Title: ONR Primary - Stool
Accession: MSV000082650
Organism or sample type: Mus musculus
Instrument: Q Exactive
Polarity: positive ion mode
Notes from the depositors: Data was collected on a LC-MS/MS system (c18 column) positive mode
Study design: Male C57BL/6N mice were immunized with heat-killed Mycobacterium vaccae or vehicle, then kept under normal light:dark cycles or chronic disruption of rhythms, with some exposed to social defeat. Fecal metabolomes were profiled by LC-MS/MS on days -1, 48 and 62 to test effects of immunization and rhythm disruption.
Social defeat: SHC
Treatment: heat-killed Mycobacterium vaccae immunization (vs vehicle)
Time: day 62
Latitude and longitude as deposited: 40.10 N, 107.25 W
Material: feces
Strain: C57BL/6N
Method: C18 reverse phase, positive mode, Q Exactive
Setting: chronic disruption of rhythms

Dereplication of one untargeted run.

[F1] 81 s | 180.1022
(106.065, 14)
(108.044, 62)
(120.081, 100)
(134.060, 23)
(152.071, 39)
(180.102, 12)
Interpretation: Composition C10H14NO2+; not identified further. Estimated probability 1.00.
Annotated peaks: 106.065 C7H8N+ loss of C3H6O2 | 108.044 C6H6NO+ loss of C4H8O | 120.081 C8H10N+ loss of C2H4O2 | 134.060 C8H8NO+ loss of C2H6O | 152.071 C8H10NO2+ loss of C2H4 | 180.102 C10H14NO2+ (precursor)

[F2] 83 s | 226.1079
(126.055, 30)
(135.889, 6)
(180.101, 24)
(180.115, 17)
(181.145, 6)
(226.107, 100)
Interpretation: Composition C11H16NO4+; not identified further. Estimated probability 0.92.
Annotated peaks: 126.055 C6H8NO2+ loss of C5H8O2 | 180.101 C10H14NO2+ loss of CH2O2 | 226.107 C11H16NO4+ (precursor)

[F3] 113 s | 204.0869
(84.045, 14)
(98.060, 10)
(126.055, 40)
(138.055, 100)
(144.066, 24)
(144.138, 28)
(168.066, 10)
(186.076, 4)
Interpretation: Composition C8H14NO5+; not identified further. Likely class: Organooxygen compounds. Estimated probability 1.00.
Annotated peaks: 84.045 C4H6NO+ loss of C4H8O4 | 98.060 C5H8NO+ loss of C3H6O4 | 126.055 C6H8NO2+ loss of C2H6O3 | 138.055 C7H8NO2+ loss of CH6O3 | 144.066 C6H10NO3+ loss of C2H4O2 | 168.066 C8H10NO3+ loss of 2 H2O | 186.076 C8H12NO4+ loss of H2O

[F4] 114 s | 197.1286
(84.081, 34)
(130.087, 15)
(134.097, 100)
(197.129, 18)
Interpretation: Composition C10H17N2O2+; not identified further. Estimated probability 1.00.
Annotated peaks: 84.081 C5H10N+ loss of C5H7NO2 | 130.087 C6H12NO2+ loss of C4H5N | 134.097 C9H12N+ loss of CH5NO2 | 197.129 C10H17N2O2+ (precursor)

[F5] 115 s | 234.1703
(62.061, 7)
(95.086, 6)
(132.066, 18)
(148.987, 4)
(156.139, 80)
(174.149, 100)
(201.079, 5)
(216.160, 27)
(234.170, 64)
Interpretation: Ion C11H24NO4+, likely [M+H]+ of C11H23NO4; structure open. Estimated probability 0.99.
Annotated peaks: 62.061 C2H8NO+ loss of C9H16O3 | 95.086 C7H11+ loss of C4H13NO4 | 132.066 C5H10NO3+ loss of C6H14O | 156.139 C9H18NO+ loss of C2H6O3 | 174.149 C9H20NO2+ loss of C2H4O2 | 216.160 C11H22NO3+ loss of H2O | 234.170 C11H24NO4+ (precursor)
Candidates for C11H23NO4 [M+H]+, with the chance of each: CCCCCC(O)C(CC(=O)O)NCCO (in silico): 10% | none of these: 90%

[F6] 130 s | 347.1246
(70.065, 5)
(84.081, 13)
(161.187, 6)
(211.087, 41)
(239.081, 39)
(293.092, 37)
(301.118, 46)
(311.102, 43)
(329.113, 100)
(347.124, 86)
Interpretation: Ion C17H19N2O6+, likely [M+H]+ of C17H18N2O6; structure open. Estimated probability 0.98.
Annotated peaks: 70.065 C4H8N+ | 84.081 C5H10N+ | 211.087 C13H11N2O+ loss of C4H8O5 | 239.081 C14H11N2O2+ loss of C3H8O4 | 293.092 C17H13N2O3+ loss of 3 H2O | 301.118 C16H17N2O4+ loss of CH2O2 | 329.113 C17H17N2O5+ loss of H2O | 347.124 C17H19N2O6+ (precursor)
Candidates for C17H18N2O6 [M+H]+, with the chance of each: O=C(O)c1cc2c([nH]c3ccccc32)c(C(O)CC(O)C(O)CO)n1 (in silico): 13% | O=C(O)C(O)CC(O)C(O)C(O)c1nccc2c1[nH]c1ccccc12 (in silico): 4% | none of these: 83%

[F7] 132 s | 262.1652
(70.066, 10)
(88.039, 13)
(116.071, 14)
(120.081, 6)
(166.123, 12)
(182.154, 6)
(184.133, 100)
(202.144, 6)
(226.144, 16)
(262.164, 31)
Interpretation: Ion C12H24NO5+, likely [M+H]+ of C12H23NO5; structure open. Estimated probability 0.98.
Annotated peaks: 70.066 C4H8N+ loss of C8H16O5 | 88.039 C3H6NO2+ loss of C9H18O3 | 116.071 C5H10NO2+ loss of C7H14O3 | 120.081 C8H10N+ loss of C4H14O5 | 166.123 C10H16NO+ loss of C2H8O4 | 182.154 C11H20NO+ loss of CH4O4 | 184.133 C10H18NO2+ loss of C2H6O3 | 202.144 C10H20NO3+ loss of C2H4O2 | 226.144 C12H20NO3+ loss of 2 H2O | 262.164 C12H24NO5+ (precursor)

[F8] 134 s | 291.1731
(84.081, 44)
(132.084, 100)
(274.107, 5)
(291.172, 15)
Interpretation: Ion C13H27N2O3S+, likely [M+H]+ of C13H26N2O3S; structure open. Likely class: Carboxylic acids and derivatives. Estimated probability 1.00.
Annotated peaks: 84.081 C5H10N+ | 132.084 C6H14NS+ loss of C7H13NO3 | 291.172 C13H27N2O3S+ (precursor)
